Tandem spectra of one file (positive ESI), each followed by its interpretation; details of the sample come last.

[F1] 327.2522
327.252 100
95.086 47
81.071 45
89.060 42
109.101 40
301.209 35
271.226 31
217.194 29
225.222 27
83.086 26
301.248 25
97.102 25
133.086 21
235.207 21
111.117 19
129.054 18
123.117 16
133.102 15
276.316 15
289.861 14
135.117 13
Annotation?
The ion is C19H35O4+. tR 1321 s. Energy setting: 25.
Annotated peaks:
- 81.071 = C6H9+
- 83.086 = C6H11+
- 95.086 = C7H11+
- 97.102 = C7H13+
- 109.101 = C8H13+
- 111.117 = C8H15+
- 123.117 = C9H15+
- 129.054 = C6H9O3+
- 133.102 = C10H13+
- 135.117 = C10H15+
- 225.222 = C15H29O+
- 235.207 = C16H27O+ (C3H8O3 lost)
- 271.226 = C16H31O3+ (C3H4O lost)
- 327.252 = C19H35O4+ (precursor)

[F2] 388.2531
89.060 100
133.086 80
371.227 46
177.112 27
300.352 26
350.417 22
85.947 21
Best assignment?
[M+NH4]+ of C16H34O9: Octaethylene glycol, OCCOCCOCCOCCOCCOCCOCCOCCO, or an isomer much like it. Class: Organooxygen compounds. tR 1322 s. Energy setting: 25.
Annotated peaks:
- 89.060 = C4H9O2+
- 133.086 = C6H13O3+
- 177.112 = C8H17O4+
- 371.227 = C16H35O9+ (NH3 lost)
Structure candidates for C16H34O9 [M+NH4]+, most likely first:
- Octaethylene glycol, OCCOCCOCCOCCOCCOCCOCCOCCO, p=0.44
- something else, p=0.56

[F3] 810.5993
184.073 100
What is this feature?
PC 38:4, C46H84NO8P, [M+H]+; phosphatidylcholine by its class-specific fragments. Only the total of carbons and double bonds is known. tR 1323 s. Energy setting: 25.
Annotated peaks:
- 184.073 = C5H15NO4P+

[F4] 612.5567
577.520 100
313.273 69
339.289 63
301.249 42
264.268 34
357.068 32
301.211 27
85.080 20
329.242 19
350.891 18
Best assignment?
Lipid: DG 16:0_18:1 (C37H70O5, [M+NH4]+). tR 1323 s. Energy setting: 25.
Annotated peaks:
- 339.289 = C21H39O3+
- 577.520 = C37H69O4+ (H2O + NH3 lost)

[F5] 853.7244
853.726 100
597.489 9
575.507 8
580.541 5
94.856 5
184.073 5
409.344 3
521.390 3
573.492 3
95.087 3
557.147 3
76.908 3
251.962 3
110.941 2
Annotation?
No confident match or formula. tR 1324 s. Energy setting: 25.

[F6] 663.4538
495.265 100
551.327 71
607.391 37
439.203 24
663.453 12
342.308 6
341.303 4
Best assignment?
C42H63O4P, seen as [M+H]+. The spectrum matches Tris(2,4-di-tert-butylphenyl)phosphate, CC(C)(C)c1ccc(OP(=O)(Oc2ccc(C(C)(C)C)cc2C(C)(C)C)Oc2ccc(C(C)(C)C)cc2C(C)(C)C)c(C(C)(C)C)c1 (MSI level 2). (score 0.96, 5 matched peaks). tR 1324 s. Energy setting: 25.
Annotated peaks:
- 439.203 = C26H32O4P+
- 495.265 = C30H40O4P+
- 551.327 = C34H48O4P+
- 607.391 = C38H56O4P+ (C4H8 lost)
- 663.453 = C42H64O4P+ (precursor)

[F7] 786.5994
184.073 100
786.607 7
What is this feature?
phosphatidylcholine; PC 36:2; C44H84NO8P; [M+H]+. tR 1324 s. Energy setting: 25.
Annotated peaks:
- 184.073 = C5H15NO4P+
- 786.607 = C44H85NO8P+ (precursor)

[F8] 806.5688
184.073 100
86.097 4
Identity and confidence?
Lipid PC 38:6 (C46H80NO8P, [M+H]+); chains and positions are not fixed. tR 1325 s. Energy setting: 25.
Annotated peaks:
- 86.097 = C5H12N+
- 184.073 = C5H15NO4P+

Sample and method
Organism: Mus musculus
Acquired on: Thermo Q Exactive Plus Orbitrap
Genotype: wild type
Material: liver
Treatment: 24 h fasting, no NAC
Method: positive mode, reversed phase C18
This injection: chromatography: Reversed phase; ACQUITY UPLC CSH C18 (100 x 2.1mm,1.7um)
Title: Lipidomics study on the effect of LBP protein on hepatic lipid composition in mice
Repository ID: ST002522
